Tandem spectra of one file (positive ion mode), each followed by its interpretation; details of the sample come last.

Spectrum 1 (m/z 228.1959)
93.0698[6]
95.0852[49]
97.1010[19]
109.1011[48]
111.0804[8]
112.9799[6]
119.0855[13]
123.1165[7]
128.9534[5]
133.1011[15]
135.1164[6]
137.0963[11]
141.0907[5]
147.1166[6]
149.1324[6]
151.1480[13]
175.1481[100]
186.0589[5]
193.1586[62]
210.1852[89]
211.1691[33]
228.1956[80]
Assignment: The ion is C13H26NO2+. Likely class: Fatty Acyls. Eluted at 197 s.
Annotated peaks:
93.0698: C7H9+ loss of C6H17NO2
95.0852: C7H11+ loss of C6H15NO2
97.1010: C7H13+ loss of C6H13NO2
109.1011: C8H13+ loss of C5H13NO2
111.0804: C7H11O+ loss of C6H15NO
119.0855: C9H11+ loss of C4H15NO2
123.1165: C9H15+ loss of C4H11NO2
133.1011: C10H13+ loss of C3H13NO2
135.1164: C10H15+ loss of C3H11NO2
141.0907: C8H13O2+ loss of C5H13N
147.1166: C11H15+ loss of C2H11NO2
149.1324: C11H17+ loss of C2H9NO2
151.1480: C11H19+ loss of C2H7NO2
175.1481: C13H19+ loss of 2 H2O + NH3
193.1586: C13H21O+ loss of H2O + NH3
210.1852: C13H24NO+ loss of H2O
211.1691: C13H23O2+ loss of NH3
228.1956: C13H26NO2+ (precursor)

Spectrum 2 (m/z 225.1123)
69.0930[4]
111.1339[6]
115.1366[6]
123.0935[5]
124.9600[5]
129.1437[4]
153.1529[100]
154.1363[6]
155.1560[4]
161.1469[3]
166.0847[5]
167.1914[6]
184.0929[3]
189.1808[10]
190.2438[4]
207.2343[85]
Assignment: Not annotated. Eluted at 224 s.

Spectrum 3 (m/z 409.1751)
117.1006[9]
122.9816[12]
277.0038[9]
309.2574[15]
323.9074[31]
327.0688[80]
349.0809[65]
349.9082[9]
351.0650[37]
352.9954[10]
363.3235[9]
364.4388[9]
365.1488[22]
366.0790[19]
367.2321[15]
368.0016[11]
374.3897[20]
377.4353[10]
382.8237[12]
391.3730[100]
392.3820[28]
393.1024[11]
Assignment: No confident match or formula. Eluted at 285 s.

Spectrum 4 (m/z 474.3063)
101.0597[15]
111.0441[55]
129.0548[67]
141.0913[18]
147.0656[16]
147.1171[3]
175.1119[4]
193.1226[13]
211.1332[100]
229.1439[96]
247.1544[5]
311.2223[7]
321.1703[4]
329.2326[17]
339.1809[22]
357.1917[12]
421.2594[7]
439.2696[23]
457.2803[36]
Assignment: The ion is C24H44NO8+. Eluted at 288 s.
Annotated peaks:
101.0597: C5H9O2+
111.0441: C6H7O2+
129.0548: C6H9O3+
141.0913: C8H13O2+
147.0656: C6H11O4+
193.1226: C12H17O2+
211.1332: C12H19O3+
229.1439: C12H21O4+
247.1544: C12H23O5+
311.2223: C18H31O4+ loss of C6H13NO4
329.2326: C18H33O5+ loss of C6H11NO3
357.1917: C18H29O7+ loss of C6H15NO
421.2594: C24H37O6+ loss of 2 H2O + NH3
439.2696: C24H39O7+ loss of H2O + NH3
457.2803: C24H41O8+ loss of NH3

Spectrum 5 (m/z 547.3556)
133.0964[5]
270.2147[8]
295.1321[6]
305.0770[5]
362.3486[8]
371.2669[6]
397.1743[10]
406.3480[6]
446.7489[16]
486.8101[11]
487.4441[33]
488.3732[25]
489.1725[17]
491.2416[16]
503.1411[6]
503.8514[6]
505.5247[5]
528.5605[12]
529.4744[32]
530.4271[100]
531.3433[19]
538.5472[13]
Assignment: No confident match or formula. Eluted at 343 s.

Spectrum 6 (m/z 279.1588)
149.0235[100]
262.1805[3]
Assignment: C16H23O4+; most likely C16H22O4 as [M+H]+. No structure assigned. Eluted at 377 s.
Structure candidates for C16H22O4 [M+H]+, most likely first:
Dibutyl phthalate, CCCCOC(=O)c1ccccc1C(=O)OCCCC 0.29
Diisobutyl phthalate, CC(C)COC(=O)c1ccccc1C(=O)OCC(C)C 0.07
Octyl hydrogen phthalate, CCCCCCCCOC(=O)c1ccccc1C(=O)O 0.06
none of these 0.58
Annotated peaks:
149.0235: C8H5O3+ loss of C8H18O

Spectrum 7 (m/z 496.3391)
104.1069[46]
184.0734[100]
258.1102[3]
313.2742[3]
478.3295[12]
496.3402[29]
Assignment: Level 3: LPC 16:0 | C24H50NO7P | [M+H]+. Eluted at 451 s.
Annotated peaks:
104.1069: C5H14NO+
184.0734: C5H15NO4P+
478.3295: C24H49NO6P+ loss of H2O
496.3402: C24H51NO7P+ (precursor)

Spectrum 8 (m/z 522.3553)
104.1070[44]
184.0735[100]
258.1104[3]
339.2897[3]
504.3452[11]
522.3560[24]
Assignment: Fragments are those of a lysophosphatidylcholine. Mass fits LPC 18:1, C26H52NO7P, as [M+H]+. Eluted at 466 s.
Annotated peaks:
104.1070: C5H14NO+
184.0735: C5H15NO4P+
504.3452: C26H51NO6P+ loss of H2O
522.3560: C26H53NO7P+ (precursor)

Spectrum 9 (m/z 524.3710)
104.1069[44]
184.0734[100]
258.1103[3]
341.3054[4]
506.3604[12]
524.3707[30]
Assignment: [M+H]+ of LPC 18:0, C26H54NO7P (rule-based lipid annotation). Eluted at 541 s.
Annotated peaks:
104.1069: C5H14NO+
184.0734: C5H15NO4P+
506.3604: C26H53NO6P+ loss of H2O
524.3707: C26H55NO7P+ (precursor)

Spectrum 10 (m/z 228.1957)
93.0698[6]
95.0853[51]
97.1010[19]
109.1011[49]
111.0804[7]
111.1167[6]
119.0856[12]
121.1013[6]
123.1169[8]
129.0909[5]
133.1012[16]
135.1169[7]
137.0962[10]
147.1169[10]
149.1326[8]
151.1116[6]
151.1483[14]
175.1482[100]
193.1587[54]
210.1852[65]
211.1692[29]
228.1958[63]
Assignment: The ion is C13H26NO2+. Eluted at 593 s.
Annotated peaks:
93.0698: C7H9+ loss of C6H17NO2
95.0853: C7H11+ loss of C6H15NO2
97.1010: C7H13+ loss of C6H13NO2
109.1011: C8H13+ loss of C5H13NO2
111.0804: C7H11O+ loss of C6H15NO
111.1167: C8H15+ loss of C5H11NO2
119.0856: C9H11+ loss of C4H15NO2
121.1013: C9H13+ loss of C4H13NO2
123.1169: C9H15+ loss of C4H11NO2
129.0909: C7H13O2+ loss of C6H13N
133.1012: C10H13+ loss of C3H13NO2
135.1169: C10H15+ loss of C3H11NO2
147.1169: C11H15+ loss of C2H11NO2
149.1326: C11H17+ loss of C2H9NO2
151.1116: C10H15O+ loss of C3H11NO
151.1483: C11H19+ loss of C2H7NO2
175.1482: C13H19+ loss of 2 H2O + NH3
193.1587: C13H21O+ loss of H2O + NH3
210.1852: C13H24NO+ loss of H2O
211.1692: C13H23O2+ loss of NH3
228.1958: C13H26NO2+ (precursor)

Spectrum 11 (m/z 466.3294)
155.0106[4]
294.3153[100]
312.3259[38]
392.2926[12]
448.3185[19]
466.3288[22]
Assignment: C23H49NO6P+; most likely C23H48NO6P as [M+H]+. No structure assigned. Eluted at 610 s.
Annotated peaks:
155.0106: C3H8O5P+
294.3153: C20H40N+ loss of C3H9O6P
312.3259: C20H42NO+ loss of C3H7O5P
392.2926: C20H43NO4P+ loss of C3H6O2
448.3185: C23H47NO5P+ loss of H2O
466.3288: C23H49NO6P+ (precursor)

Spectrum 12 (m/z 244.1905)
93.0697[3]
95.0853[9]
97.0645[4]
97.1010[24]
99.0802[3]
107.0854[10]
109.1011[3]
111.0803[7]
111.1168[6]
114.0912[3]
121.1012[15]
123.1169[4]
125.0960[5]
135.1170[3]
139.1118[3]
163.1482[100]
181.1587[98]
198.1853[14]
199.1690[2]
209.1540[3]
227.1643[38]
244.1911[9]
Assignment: The ion is C13H26NO3+. Eluted at 620 s.
Annotated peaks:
95.0853: C7H11+ loss of C6H15NO3
97.1010: C7H13+ loss of C6H13NO3
107.0854: C8H11+ loss of C5H15NO3
111.0803: C7H11O+ loss of C6H15NO2
111.1168: C8H15+ loss of C5H11NO3
121.1012: C9H13+ loss of C4H13NO3
125.0960: C8H13O+ loss of C5H13NO2
163.1482: C12H19+ loss of CH7NO3
181.1587: C12H21O+ loss of CH5NO2
198.1853: C12H24NO+ loss of CH2O2
227.1643: C13H23O3+ loss of NH3
244.1911: C13H26NO3+ (precursor)

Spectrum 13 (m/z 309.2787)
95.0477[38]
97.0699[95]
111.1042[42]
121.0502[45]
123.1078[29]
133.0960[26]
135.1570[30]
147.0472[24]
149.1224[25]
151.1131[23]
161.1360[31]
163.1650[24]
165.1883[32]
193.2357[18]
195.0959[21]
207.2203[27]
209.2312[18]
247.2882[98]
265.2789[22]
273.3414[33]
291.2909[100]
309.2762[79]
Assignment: No annotation. Eluted at 657 s.

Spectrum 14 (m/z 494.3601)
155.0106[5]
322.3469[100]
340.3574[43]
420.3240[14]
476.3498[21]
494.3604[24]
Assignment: [M+H]+ of LPE O-20:1, C25H52NO6P. Eluted at 738 s.
Annotated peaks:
155.0106: C3H8O5P+
322.3469: C22H44N+ loss of C3H9O6P
340.3574: C22H46NO+ loss of C3H7O5P
420.3240: C22H47NO4P+ loss of C3H6O2
476.3498: C25H51NO5P+ loss of H2O
494.3604: C25H53NO6P+ (precursor)

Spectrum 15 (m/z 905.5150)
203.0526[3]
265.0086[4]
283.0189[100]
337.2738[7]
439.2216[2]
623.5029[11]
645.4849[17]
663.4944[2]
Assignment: [M+Na]+ of PI 38:6, C47H79O13P. Eluted at 825 s.
Annotated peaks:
265.0086: C6H11NaO8P+
283.0189: C6H13NaO9P+
337.2738: C21H37O3+

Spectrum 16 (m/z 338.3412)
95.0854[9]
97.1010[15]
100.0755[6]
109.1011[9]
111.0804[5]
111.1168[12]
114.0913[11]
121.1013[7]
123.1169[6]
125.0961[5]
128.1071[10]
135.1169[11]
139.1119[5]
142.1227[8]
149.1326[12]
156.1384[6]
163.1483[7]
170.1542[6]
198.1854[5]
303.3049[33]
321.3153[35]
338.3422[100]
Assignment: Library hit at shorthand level: FA 22:1 amide | C22H43NO | [M+H]+. Eluted at 832 s.
Annotated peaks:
97.1010: C7H13+
109.1011: C8H13+
111.1168: C8H15+
114.0913: C6H12NO+
121.1013: C9H13+
123.1169: C9H15+
128.1071: C7H14NO+
135.1169: C10H15+
139.1119: C9H15O+ loss of C13H29N
142.1227: C8H16NO+ loss of C14H28
149.1326: C11H17+ loss of C11H27NO
156.1384: C9H18NO+ loss of C13H26
163.1483: C12H19+ loss of C10H25NO
170.1542: C10H20NO+ loss of C12H24
198.1854: C12H24NO+ loss of C10H20
303.3049: C22H39+ loss of H2O + NH3
321.3153: C22H41O+ loss of NH3
338.3422: C22H44NO+ (precursor)

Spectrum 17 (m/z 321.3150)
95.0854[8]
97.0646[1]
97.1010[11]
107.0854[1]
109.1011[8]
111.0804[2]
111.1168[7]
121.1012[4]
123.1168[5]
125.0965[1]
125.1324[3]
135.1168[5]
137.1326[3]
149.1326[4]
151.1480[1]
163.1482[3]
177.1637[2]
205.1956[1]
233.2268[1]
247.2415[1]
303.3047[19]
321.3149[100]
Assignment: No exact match. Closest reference: Lactobacillic acid, CCCCCCC1CC1CCCCCCCCCC(=O)O ([M+H-H2O]+ 279.2682), shifted by +42.0470 (+C3H6). That gives C22H41O+. Eluted at 838 s.
Annotated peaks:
95.0854: C7H11+
97.0646: C6H9O+
97.1010: C7H13+
107.0854: C8H11+
109.1011: C8H13+
111.0804: C7H11O+
111.1168: C8H15+
121.1012: C9H13+
123.1168: C9H15+ loss of C13H26O
125.0965: C8H13O+ loss of C14H28
125.1324: C9H17+ loss of C13H24O
135.1168: C10H15+ loss of C12H26O
137.1326: C10H17+ loss of C12H24O
149.1326: C11H17+ loss of C11H24O
151.1480: C11H19+ loss of C11H22O
163.1482: C12H19+ loss of C10H22O
177.1637: C13H21+ loss of C9H20O
205.1956: C15H25+ loss of C7H16O
233.2268: C17H29+ loss of C5H12O
247.2415: C18H31+ loss of C4H10O
303.3047: C22H39+ loss of H2O
321.3149: C22H41O+ (precursor)

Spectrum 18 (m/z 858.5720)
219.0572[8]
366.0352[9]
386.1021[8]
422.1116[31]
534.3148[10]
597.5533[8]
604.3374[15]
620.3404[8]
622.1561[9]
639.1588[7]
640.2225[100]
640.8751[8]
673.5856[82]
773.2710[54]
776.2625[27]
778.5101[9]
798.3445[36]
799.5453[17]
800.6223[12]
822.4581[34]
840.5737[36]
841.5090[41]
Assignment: No confident match or formula. Eluted at 853 s.

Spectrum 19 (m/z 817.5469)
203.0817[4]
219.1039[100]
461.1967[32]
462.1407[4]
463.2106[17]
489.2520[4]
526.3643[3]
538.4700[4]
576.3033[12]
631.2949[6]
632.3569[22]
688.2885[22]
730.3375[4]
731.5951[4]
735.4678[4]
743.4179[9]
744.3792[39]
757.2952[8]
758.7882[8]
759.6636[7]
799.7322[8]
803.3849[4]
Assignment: Unknown. Eluted at 873 s.

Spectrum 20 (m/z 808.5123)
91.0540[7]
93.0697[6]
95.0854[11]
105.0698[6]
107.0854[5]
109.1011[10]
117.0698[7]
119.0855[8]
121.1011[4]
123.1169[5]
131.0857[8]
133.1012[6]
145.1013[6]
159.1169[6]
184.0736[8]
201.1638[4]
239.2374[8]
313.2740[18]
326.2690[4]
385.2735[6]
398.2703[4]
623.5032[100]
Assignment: PS 38:6, C44H74NO10P, [M+H]+; phosphatidylserine by its class-specific fragments. Eluted at 888 s.
Annotated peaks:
91.0540: C7H7+
93.0697: C7H9+
95.0854: C7H11+
105.0698: C8H9+
107.0854: C8H11+
109.1011: C8H13+
117.0698: C9H9+
119.0855: C9H11+
123.1169: C9H15+
131.0857: C10H11+
133.1012: C10H13+
145.1013: C11H13+
159.1169: C12H15+
239.2374: C16H31O+
313.2740: C19H37O3+
385.2735: C25H37O3+

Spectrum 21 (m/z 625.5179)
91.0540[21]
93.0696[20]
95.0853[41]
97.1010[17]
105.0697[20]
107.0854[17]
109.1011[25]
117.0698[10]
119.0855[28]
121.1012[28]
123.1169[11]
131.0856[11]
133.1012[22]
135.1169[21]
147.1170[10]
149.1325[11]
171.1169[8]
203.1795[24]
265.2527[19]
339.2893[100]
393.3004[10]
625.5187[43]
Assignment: The ion is C41H69O4+. Likely class: Glycerolipids. Eluted at 904 s.
Annotated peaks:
91.0540: C7H7+
93.0696: C7H9+
95.0853: C7H11+
97.1010: C7H13+
105.0697: C8H9+
107.0854: C8H11+
109.1011: C8H13+
117.0698: C9H9+
119.0855: C9H11+
121.1012: C9H13+
123.1169: C9H15+
131.0856: C10H11+
133.1012: C10H13+
135.1169: C10H15+
147.1170: C11H15+
149.1325: C11H17+
171.1169: C13H15+
203.1795: C15H23+
265.2527: C18H33O+
339.2893: C21H39O3+
393.3004: C24H41O4+
625.5187: C41H69O4+ (precursor)

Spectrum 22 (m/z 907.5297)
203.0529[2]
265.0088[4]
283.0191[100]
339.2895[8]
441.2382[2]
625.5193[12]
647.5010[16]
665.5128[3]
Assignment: C47H81NaO13P+; most likely C47H81O13P as [M+Na]+. No structure assigned. Eluted at 907 s.
Annotated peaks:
283.0191: C6H13NaO9P+
339.2895: C21H39O3+

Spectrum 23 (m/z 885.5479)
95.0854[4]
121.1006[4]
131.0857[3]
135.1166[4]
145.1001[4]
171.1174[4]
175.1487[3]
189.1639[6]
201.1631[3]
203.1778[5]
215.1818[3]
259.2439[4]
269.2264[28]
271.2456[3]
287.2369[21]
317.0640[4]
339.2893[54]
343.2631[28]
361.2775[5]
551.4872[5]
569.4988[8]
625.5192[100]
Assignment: C47H82O13P+; most likely C47H81O13P as [M+H]+. No structure assigned. Eluted at 908 s.
Annotated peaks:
171.1174: C13H15+
189.1639: C14H21+
269.2264: C20H29+
287.2369: C20H31O+
339.2893: C21H39O3+
343.2631: C23H35O2+

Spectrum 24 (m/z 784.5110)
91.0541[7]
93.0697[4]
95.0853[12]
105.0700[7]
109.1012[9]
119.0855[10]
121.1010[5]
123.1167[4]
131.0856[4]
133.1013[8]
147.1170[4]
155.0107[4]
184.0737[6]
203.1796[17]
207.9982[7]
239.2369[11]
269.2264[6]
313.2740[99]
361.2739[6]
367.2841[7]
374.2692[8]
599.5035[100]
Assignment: Level 3: PS 36:4 | C42H74NO10P | [M+H]+. Eluted at 914 s.
Annotated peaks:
91.0541: C7H7+
93.0697: C7H9+
95.0853: C7H11+
105.0700: C8H9+
109.1012: C8H13+
119.0855: C9H11+
121.1010: C9H13+
123.1167: C9H15+
131.0856: C10H11+
133.1013: C10H13+
147.1170: C11H15+
155.0107: C3H8O5P+
203.1796: C15H23+
239.2369: C16H31O+
269.2264: C20H29+
313.2740: C19H37O3+
361.2739: C23H37O3+
367.2841: C22H39O4+
374.2692: C23H36NO3+
599.5035: C39H67O4+ loss of C3H8NO6P

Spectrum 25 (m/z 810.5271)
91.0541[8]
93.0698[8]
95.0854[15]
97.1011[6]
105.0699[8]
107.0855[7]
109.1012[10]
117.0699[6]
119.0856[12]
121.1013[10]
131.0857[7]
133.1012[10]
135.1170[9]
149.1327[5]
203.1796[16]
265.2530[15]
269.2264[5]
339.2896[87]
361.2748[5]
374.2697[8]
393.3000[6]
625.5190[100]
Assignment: Level 3: PS 38:5 | C44H76NO10P | [M+H]+. Eluted at 921 s.
Annotated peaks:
91.0541: C7H7+
93.0698: C7H9+
95.0854: C7H11+
97.1011: C7H13+
105.0699: C8H9+
107.0855: C8H11+
109.1012: C8H13+
117.0699: C9H9+
119.0856: C9H11+
121.1013: C9H13+
131.0857: C10H11+
133.1012: C10H13+
135.1170: C10H15+
149.1327: C11H17+
203.1796: C15H23+
265.2530: C18H33O+
269.2264: C20H29+
339.2896: C21H39O3+
361.2748: C23H37O3+
374.2697: C23H36NO3+
393.3000: C24H41O4+

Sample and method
Species: Homo sapiens
Acquired on: LTQ Orbitrap Velos
Material: cultured cells (lipid extract)
Strain: Huh7 cell line
Time: 48 h post infection
Treatment: Zika virus infection
Method: positive ion mode lipidomics, LC-MS/MS
Project: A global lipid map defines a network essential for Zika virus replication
